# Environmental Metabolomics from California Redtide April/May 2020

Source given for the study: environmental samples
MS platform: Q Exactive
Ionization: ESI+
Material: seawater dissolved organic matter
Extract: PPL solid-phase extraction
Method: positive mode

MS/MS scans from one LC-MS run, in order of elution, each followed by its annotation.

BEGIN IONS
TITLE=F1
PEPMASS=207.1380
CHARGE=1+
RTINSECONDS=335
91.0547 56 C7H7+
93.0703 63 C7H9+
105.0702 128 C8H9+
107.0858 76 C8H11+
109.0651 64 C7H9O+ (loss of C6H10O)
119.0857 179 C9H11+ (loss of C4H8O2)
121.1013 95
123.0806 76
133.0649 67 C9H9O+ (loss of C4H10O)
133.1012 90
143.0855 74 C11H11+ (loss of C2H8O2)
145.1012 74
147.0805 136 C10H11O+ (loss of C3H8O)
147.1168 110 C11H15+ (loss of C2H4O2)
149.0961 143 C10H13O+ (loss of C3H6O)
156.0934 70 C12H12+•
161.0960 102 C11H13O+ (loss of C2H6O)
161.1325 86 C12H17+ (loss of CH2O2)
163.1117 216 C11H15O+ (loss of C2H4O)
171.1167 104 C13H15+ (loss of 2 H2O)
189.1273 258 C13H17O+ (loss of H2O)
207.1379 999 C13H19O2+ precursor
END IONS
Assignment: The ion is C13H19O2+. (p = 1.00)

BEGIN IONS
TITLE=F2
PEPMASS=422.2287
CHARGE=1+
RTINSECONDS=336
84.0449 113 C4H6NO+
86.0970 116 C5H12N+
98.0604 201 C5H8NO+
116.0708 239 C5H10NO2+
120.0810 531 C8H10N+
138.0913 127 C8H12NO+
144.0655 37
170.1175 281 C9H16NO2+
180.1018 539 C10H14NO2+
183.1128 352 C9H15N2O2+
197.1284 999 C10H17N2O2+
211.1079 51 C10H15N2O3+
215.1390 901 C10H19N2O3+
225.1233 428 C11H17N2O3+
243.1338 161 C11H19N2O4+
279.1700 34
404.2165 36
END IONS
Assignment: Ion C21H32N3O6+, likely [M+H]+ of C21H31N3O6; structure open. (p = 0.98)

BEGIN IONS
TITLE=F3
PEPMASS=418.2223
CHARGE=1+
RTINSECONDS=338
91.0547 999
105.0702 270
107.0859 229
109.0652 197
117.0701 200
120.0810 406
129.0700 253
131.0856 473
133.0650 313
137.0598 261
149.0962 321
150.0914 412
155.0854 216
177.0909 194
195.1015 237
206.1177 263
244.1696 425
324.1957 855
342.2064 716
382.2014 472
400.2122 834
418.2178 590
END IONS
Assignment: Not annotated.

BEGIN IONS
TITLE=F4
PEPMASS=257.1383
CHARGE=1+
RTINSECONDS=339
95.0860 220 C7H11+
97.0653 173 C6H9O+
99.0445 999 C5H7O2+
109.0651 279 C7H9O+
119.0857 146 C9H11+
123.0806 361
125.0599 178 C7H9O2+
135.0441 638 C8H7O2+
137.0961 538 C9H13O+
139.0753 241 C8H11O2+
141.0910 134 C8H13O2+
147.0804 205 C10H11O+
153.0546 338 C8H9O3+
155.1066 118 C9H15O2+
161.0961 135 C11H13O+ (loss of C2H8O4)
165.0910 678 C10H13O2+ (loss of C3H8O3)
167.0703 400 C9H11O3+ (loss of C4H10O2)
179.1066 828 C11H15O2+ (loss of C2H6O3)
197.1171 290 C11H17O3+ (loss of C2H4O2)
207.1015 176 C12H15O3+ (loss of CH6O2)
239.1275 465 C13H19O4+ (loss of H2O)
257.1374 151 C13H21O5+ precursor
END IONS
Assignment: Ion C13H21O5+, likely [M+H]+ of C13H20O5; structure open. (p = 0.85)

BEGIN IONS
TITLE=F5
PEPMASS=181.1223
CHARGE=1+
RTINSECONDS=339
79.0548 135 C6H7+
81.0705 64 C6H9+
83.0497 107 C5H7O+ (loss of C6H10O)
93.0704 324 C7H9+ (loss of C4H8O2)
95.0496 75 C6H7O+ (loss of C5H10O)
95.0860 245 C7H11+ (loss of C4H6O2)
97.0652 84 C6H9O+ (loss of C5H8O)
105.0702 181 C8H9+ (loss of C3H8O2)
107.0859 737 C8H11+ (loss of C3H6O2)
111.0808 88 C7H11O+ (loss of C4H6O)
119.0858 79 C9H11+ (loss of C2H6O2)
121.0651 159 C8H9O+ (loss of C3H8O)
121.1014 924
123.0806 999
125.0598 252 C7H9O2+ (loss of C4H8)
135.0805 88 C9H11O+ (loss of C2H6O)
135.1169 433 C10H15+ (loss of CH2O2)
139.0754 86 C8H11O2+ (loss of C3H6)
139.1117 116 C9H15O+ (loss of C2H2O)
145.1011 170
163.1117 792 C11H15O+ (loss of H2O)
181.1219 711 C11H17O2+ precursor
END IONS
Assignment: The ion is C11H17O2+. (p = 1.00)

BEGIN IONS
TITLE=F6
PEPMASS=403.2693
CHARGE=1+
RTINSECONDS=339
81.0705 71 C6H9+
83.0498 60 C5H7O+
85.0654 999 C5H9O+
86.0970 79
87.0446 127 C4H7O2+
93.0704 96 C7H9+
95.0860 75 C7H11+
99.0809 65 C6H11O+
105.0702 58 C8H9+
107.0858 85 C8H11+
115.0756 58 C6H11O2+
121.1013 73
137.0961 57 C9H13O+
153.0910 76 C9H13O2+
167.1066 230 C10H15O2+
181.1223 119 C11H17O2+
199.1325 65 C11H19O3+
249.1482 63
267.1587 67
285.1694 156 C15H25O5+
385.2577 67
403.2690 116 C21H39O7+ precursor
END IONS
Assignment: Level 4: C21H38O7 | [M+H]+.

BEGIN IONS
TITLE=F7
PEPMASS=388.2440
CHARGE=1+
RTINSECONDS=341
86.0970 451 C5H12N+
89.0602 44 C4H9O2+
102.0554 91 C4H8NO2+
141.1022 72 C7H13N2O+
146.1175 185 C7H16NO2+
169.0860 51 C9H13O3+
170.1175 270 C9H16NO2+
183.1130 99 C9H15N2O2+
215.1390 999 C10H19N2O3+
243.1339 134 C11H19N2O4+
388.2495 51
END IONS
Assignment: Ion C18H34N3O6+, likely [M+H]+ of C18H33N3O6; structure open. (p = 0.99)

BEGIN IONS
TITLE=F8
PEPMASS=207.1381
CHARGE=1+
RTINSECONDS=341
93.0704 70 C7H9+
105.0702 138 C8H9+
107.0859 75 C8H11+
119.0857 193 C9H11+ (loss of C4H8O2)
121.1014 89
123.0806 73
133.1012 102
143.0855 90 C11H11+ (loss of C2H8O2)
145.1012 91
147.0804 150 C10H11O+ (loss of C3H8O)
147.1168 135 C11H15+ (loss of C2H4O2)
149.0961 173 C10H13O+ (loss of C3H6O)
156.0934 101 C12H12+•
161.0961 115 C11H13O+ (loss of C2H6O)
161.1324 85 C12H17+ (loss of CH2O2)
163.1117 201 C11H15O+ (loss of C2H4O)
165.0909 63 C10H13O2+ (loss of C3H6)
171.1168 152 C13H15+ (loss of 2 H2O)
179.1065 91 C11H15O2+ (loss of C2H4)
189.0912 66
189.1273 263 C13H17O+ (loss of H2O)
207.1379 999 C13H19O2+ precursor
END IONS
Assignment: The ion is C13H19O2+. (p = 1.00)

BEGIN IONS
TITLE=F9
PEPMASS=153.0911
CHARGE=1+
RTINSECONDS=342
79.0548 34
83.0497 72 C5H7O+ (loss of C4H6O)
93.0704 50 C7H9+ (loss of C2H4O2)
107.0859 113 C8H11+ (loss of CH2O2)
111.0443 999 C6H7O2+ (loss of C3H6)
111.0806 45 C7H11O+ (loss of C2H2O)
125.0962 84 C8H13O+ (loss of CO)
135.0805 63 C9H11O+ (loss of H2O)
153.0910 311 C9H13O2+ precursor
END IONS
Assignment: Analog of 2-Methyl-5-(prop-1-en-2-yl)cyclohex-3-enone (C=C(C)C1C=CC(C)C(=O)C1); mass difference +1.9793, +O -CH2. (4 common, 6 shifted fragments) Ion C9H13O2+, neutral C9H12O2. The formula is firmer than the structure.

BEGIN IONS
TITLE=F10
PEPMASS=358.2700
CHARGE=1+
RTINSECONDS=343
86.0970 999 C5H12N+
146.1175 246 C7H16NO2+
185.1648 783 C10H21N2O+
213.1597 237 C11H21N2O2+
259.2014 50 C13H27N2O3+ (loss of C5H9NO)
END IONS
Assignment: Ion C18H36N3O4+, likely [M+H]+ of C18H35N3O4; structure open. Class: Polypeptides. (p = 0.98)

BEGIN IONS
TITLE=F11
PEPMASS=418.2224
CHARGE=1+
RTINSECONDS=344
91.0547 892 C7H7+
97.0652 388 C6H9O+
107.0858 185 C8H11+
117.0700 165 C9H9+
120.0810 227 C8H10N+
129.0700 195 C10H9+
131.0856 435 C10H11+
133.0648 245 C9H9O+
135.0804 160 C9H11O+
137.0597 243 C8H9O2+
148.1120 183 C10H14N+
149.0960 301 C10H13O+
150.0913 330 C9H12NO+
169.1009 235 C13H13+
195.1014 320 C11H15O3+
206.1175 269 C12H16NO2+
244.1694 780 C16H22NO+
265.1585 152 C19H21O+
324.1957 522 C21H26NO2+ (loss of C2H6O4)
342.2062 686 C21H28NO3+ (loss of C2H4O3)
400.2118 999 C23H30NO5+ (loss of H2O)
418.2213 692 C23H32NO6+ precursor
END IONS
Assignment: The ion is C23H32NO6+. (p = 0.99)

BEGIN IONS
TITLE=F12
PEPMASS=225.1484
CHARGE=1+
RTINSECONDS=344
81.0704 97 C6H9+
85.0289 772 C4H5O2+
95.0859 52 C7H11+
107.0858 45 C8H11+
109.0650 38
109.1014 135 C8H13+
119.0857 89 C9H11+
121.1013 81
123.0808 54
123.1169 999 C9H15+
125.0597 77 C7H9O2+
137.0960 40 C9H13O+ (loss of C4H8O2)
147.0803 379 C10H11O+ (loss of C3H10O2)
147.1165 46 C11H15+ (loss of C2H6O3)
149.0960 119 C10H13O+ (loss of C3H8O2)
151.0752 48 C9H11O2+ (loss of C4H10O)
165.0909 395 C10H13O2+ (loss of C3H8O)
167.0702 63 C9H11O3+ (loss of C4H10)
171.1166 49 C13H15+ (loss of 3 H2O)
189.1272 95 C13H17O+ (loss of 2 H2O)
207.1378 397 C13H19O2+ (loss of H2O)
225.1481 208 C13H21O3+ precursor
END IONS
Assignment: The ion is C13H21O3+. (p = 1.00)

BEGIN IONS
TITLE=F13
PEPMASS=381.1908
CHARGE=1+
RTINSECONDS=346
83.0862 112 C6H11+
86.0970 88
107.0859 90 C8H11+
111.0808 88 C7H11O+
137.0597 105 C8H9O2+
149.0598 99 C9H9O2+
191.0703 384 C11H11O3+
219.1011 124 C13H15O3+
233.1170 99 C14H17O3+
257.1534 87 C17H21O2+
259.1325 134 C16H19O3+
261.1122 107 C15H17O4+
261.1483 190 C16H21O3+
267.1385 79 C18H19O2+
277.1431 87 C16H21O4+
285.1481 131 C18H21O3+ (loss of C2H8O4)
287.1279 259 C17H19O4+ (loss of C3H10O3)
303.1590 999 C18H23O4+ (loss of C2H6O3)
327.1584 81
345.1697 997 C20H25O5+ (loss of 2 H2O)
363.1808 327 C20H27O6+ (loss of H2O)
381.1933 87 C20H29O7+ precursor
END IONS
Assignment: Ion C20H29O7+, likely [M+H]+ of C20H28O7; structure open. (p = 0.96)

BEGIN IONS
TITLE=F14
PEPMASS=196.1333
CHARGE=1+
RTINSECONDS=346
79.0548 63 C6H7+
81.0705 116 C6H9+
83.0497 44 C5H7O+
93.0704 218 C7H9+
95.0860 801 C7H11+
111.1172 999 C8H15+ (loss of C3H3NO2)
121.1014 312
136.0755 51 C8H10NO+ (loss of C3H8O)
138.0910 49 C8H12NO+ (loss of C3H6O)
139.1118 391 C9H15O+ (loss of C2H3NO)
160.1203 33
164.0685 30
168.1380 55 C10H18NO+ (loss of CO)
196.1329 156 C11H18NO2+ precursor
END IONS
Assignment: The ion is C11H18NO2+. (p = 0.96)

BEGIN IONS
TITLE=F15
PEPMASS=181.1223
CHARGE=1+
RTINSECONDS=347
83.0497 31
93.0703 40
107.0858 61 C8H11+ (loss of C3H6O2)
121.0650 34
121.1014 110
123.0806 999
125.0598 80 C7H9O2+ (loss of C4H8)
135.1169 36
163.1116 126 C11H15O+ (loss of H2O)
181.1220 82 C11H17O2+ precursor
END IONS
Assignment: The ion is C11H17O2+. (p = 1.00)

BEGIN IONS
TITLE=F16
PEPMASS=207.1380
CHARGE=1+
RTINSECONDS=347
85.0290 258 C4H5O2+
105.0703 101 C8H9+
107.0859 61 C8H11+
109.1015 77 C8H13+ (loss of C5H6O2)
119.0857 145 C9H11+ (loss of C4H8O2)
121.1014 93
123.1170 256 C9H15+ (loss of C4H4O2)
133.1012 79
143.0855 66 C11H11+ (loss of C2H8O2)
145.1012 71
147.0804 113 C10H11O+ (loss of C3H8O)
147.1168 94 C11H15+ (loss of C2H4O2)
149.0961 142 C10H13O+ (loss of C3H6O)
161.0961 103 C11H13O+ (loss of C2H6O)
161.1324 63 C12H17+ (loss of CH2O2)
163.1117 169 C11H15O+ (loss of C2H4O)
165.0910 64 C10H13O2+ (loss of C3H6)
171.1168 65 C13H15+ (loss of 2 H2O)
175.0389 79
189.1273 186 C13H17O+ (loss of H2O)
193.0496 61
207.1379 999 C13H19O2+ precursor
END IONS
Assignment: The ion is C13H19O2+. (p = 0.99)

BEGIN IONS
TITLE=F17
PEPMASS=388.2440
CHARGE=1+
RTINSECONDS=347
86.0970 450 C5H12N+
89.0602 39
102.0553 78 C4H8NO2+
141.1021 55 C7H13N2O+
146.1175 210 C7H16NO2+
169.0859 45 C9H13O3+
170.1175 210 C9H16NO2+
183.1130 84 C9H15N2O2+
215.1390 999 C10H19N2O3+
243.1338 139 C11H19N2O4+
END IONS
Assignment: Ion C18H34N3O6+, likely [M+H]+ of C18H33N3O6; structure open. (p = 0.99)

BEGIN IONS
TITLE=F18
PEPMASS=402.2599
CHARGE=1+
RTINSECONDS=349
84.0450 155 C4H6NO+
86.0970 864 C5H12N+
98.0604 154 C5H8NO+
116.0709 226 C5H10NO2+
129.0659 168 C5H9N2O2+
143.0814 78 C6H11N2O2+
144.0654 39
146.1175 479 C7H16NO2+
152.1069 45 C9H14NO+
184.1332 275 C10H18NO2+
197.1285 229 C10H17N2O2+
211.1440 953 C11H19N2O2+
225.1238 33
229.1546 999 C11H21N2O3+
239.1389 362 C12H19N2O3+
257.1494 282 C12H21N2O4+
259.2014 117 C13H27N2O3+
271.1649 44 C13H23N2O4+
379.1024 38
384.2499 51 C19H34N3O5+ (loss of H2O)
END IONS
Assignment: Ion C19H36N3O6+, likely [M+H]+ of C19H35N3O6; structure open. (p = 1.00)

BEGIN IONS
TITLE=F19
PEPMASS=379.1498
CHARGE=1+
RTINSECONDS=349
86.0970 39 C5H12N+
199.0870 30 C12H11N2O+
217.0976 99 C12H13N2O2+
241.0974 146 C14H13N2O2+
245.0923 89 C13H13N2O3+
249.1235 77 C13H17N2O3+
254.1022 82 C12H16NO5+
259.1078 175 C14H15N2O3+
273.1232 222 C15H17N2O3+
277.1182 64 C14H17N2O4+
287.1022 35 C15H15N2O4+ (loss of C3H8O3)
291.1338 599 C15H19N2O4+ (loss of C3H4O3)
301.1176 71
303.1337 30 C16H19N2O4+ (loss of C2H4O3)
304.1179 45 C16H18NO5+ (loss of C2H5NO2)
305.1126 69
309.1443 55 C15H21N2O5+ (loss of C3H2O2)
319.1284 102 C16H19N2O5+ (loss of C2H4O2)
333.1419 28
347.1212 29
351.1549 246 C17H23N2O6+ (loss of CO)
379.1489 999 C18H23N2O7+ precursor
END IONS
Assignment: Ion formula probably C18H23N2O7+. (p = 0.89)

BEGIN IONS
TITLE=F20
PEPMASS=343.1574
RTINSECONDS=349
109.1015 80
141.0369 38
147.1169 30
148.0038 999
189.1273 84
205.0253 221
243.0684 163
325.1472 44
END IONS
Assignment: Unassigned.

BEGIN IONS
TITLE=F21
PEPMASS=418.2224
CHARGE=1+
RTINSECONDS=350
91.0548 504 C7H7+
97.0653 167 C6H9O+
105.0703 181 C8H9+
107.0859 131 C8H11+
109.0652 114 C7H9O+
117.0701 115 C9H9+
120.0810 265 C8H10N+
129.0701 133 C10H9+
131.0857 201 C10H11+
133.0649 185 C9H9O+
137.0598 209 C8H9O2+
145.1012 101
149.0961 159 C10H13O+
150.0914 318 C9H12NO+
169.1008 139 C13H13+
195.1015 145 C11H15O3+
206.1176 103 C12H16NO2+
244.1695 374 C16H22NO+
324.1958 999 C21H26NO2+ (loss of C2H6O4)
342.2064 962 C21H28NO3+ (loss of C2H4O3)
400.2120 508 C23H30NO5+ (loss of H2O)
418.2215 797 C23H32NO6+ precursor
END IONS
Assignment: The ion is C23H32NO6+. (p = 0.99)

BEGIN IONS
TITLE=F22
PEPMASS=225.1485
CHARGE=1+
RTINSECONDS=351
81.0704 95 C6H9+
85.0289 800 C4H5O2+
95.0859 51 C7H11+
105.0702 38
107.0858 51 C8H11+
109.0650 36
109.1014 131 C8H13+
119.0856 66 C9H11+
121.1013 95
123.0806 117
123.1169 999 C9H15+
125.0597 62 C7H9O2+
137.0959 31
147.0803 163 C10H11O+ (loss of C3H10O2)
147.1166 49 C11H15+ (loss of C2H6O3)
149.0959 128 C10H13O+ (loss of C3H8O2)
151.0752 53 C9H11O2+ (loss of C4H10O)
165.0909 164 C10H13O2+ (loss of C3H8O)
167.0702 39
189.1272 88 C13H17O+ (loss of 2 H2O)
207.1377 472 C13H19O2+ (loss of H2O)
225.1482 226 C13H21O3+ precursor
END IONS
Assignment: The ion is C13H21O3+. (p = 1.00)

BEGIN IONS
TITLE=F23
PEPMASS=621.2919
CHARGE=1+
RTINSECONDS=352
86.0970 34
89.0602 43
101.0601 42 C5H9O2+
116.0708 31
117.0549 131 C5H9O3+
122.0602 89 C7H8NO+
138.0913 131 C8H12NO+
226.1099 98
239.1178 73 C15H15N2O+
285.1231 80 C16H17N2O3+
298.1310 40
299.1389 788 C17H19N2O3+
300.1466 60
325.1181 68 C18H17N2O4+
343.1287 999 C18H19N2O5+
344.1371 44
345.1443 177 C18H21N2O5+
END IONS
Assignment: Ion C33H41N4O8+, likely [M+H]+ of C33H40N4O8; structure open. (p = 0.96).
Candidates for C33H40N4O8 [M+H]+, with the chance of each: C=CC1=C(C)C(=O)NC1(O)Cc1[nH]c(Cc2[nH]c3c(c2C)C(=O)CC3=C2NC(C(=O)O)C(C)C2CCC(=O)O)c(CC)c1CO 0.16 | C=CC1=C(C)C(=O)NC1(O)Cc1[nH]c(Cc2[nH]c3c(c2C)C(=O)CC3=C2NC(CC(=O)O)C(C)C2CC(=O)O)c(CC)c1CO 0.04 | something else 0.80

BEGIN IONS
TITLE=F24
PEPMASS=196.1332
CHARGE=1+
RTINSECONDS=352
79.0548 80 C6H7+
81.0704 126 C6H9+
93.0704 200 C7H9+
95.0860 806 C7H11+
107.0858 47 C8H11+ (loss of C3H7NO2)
111.1171 999 C8H15+ (loss of C3H3NO2)
121.1014 305
122.0964 56 C8H12N+ (loss of C3H6O2)
122.1048 44
136.0753 88 C8H10NO+ (loss of C3H8O)
136.0841 92
136.1203 50
139.1117 378 C9H15O+ (loss of C2H3NO)
146.0632 50
148.0427 83
148.0593 50
150.0907 117 C9H12NO+ (loss of C2H6O)
160.1203 64
164.0689 94
168.1383 51 C10H18NO+ (loss of CO)
178.1224 800 C11H16NO+ (loss of H2O)
196.1330 663 C11H18NO2+ precursor
END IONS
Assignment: The ion is C11H18NO2+. (p = 0.96)

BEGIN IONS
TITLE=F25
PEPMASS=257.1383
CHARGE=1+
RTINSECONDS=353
95.0860 293 C7H11+
97.0652 240 C6H9O+
99.0444 473 C5H7O2+
109.0651 262 C7H9O+
109.1014 236 C8H13+
111.0443 270 C6H7O2+
119.0857 325 C9H11+
123.0806 894
133.1012 279
135.0440 237 C8H7O2+
137.0961 501 C9H13O+
141.0546 279 C7H9O3+
147.0804 312 C10H11O+
161.0960 471 C11H13O+ (loss of C2H8O4)
165.0909 535 C10H13O2+ (loss of C3H8O3)
179.1066 999 C11H15O2+ (loss of C2H6O3)
181.0858 248 C10H13O3+ (loss of C3H8O2)
189.0909 274 C12H13O2+ (loss of CH8O3)
207.1015 476 C12H15O3+ (loss of CH6O2)
221.1176 228 C13H17O3+ (loss of 2 H2O)
221.1533 219
239.1275 373 C13H19O4+ (loss of H2O)
END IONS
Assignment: The ion is C13H21O5+. (p = 1.00)
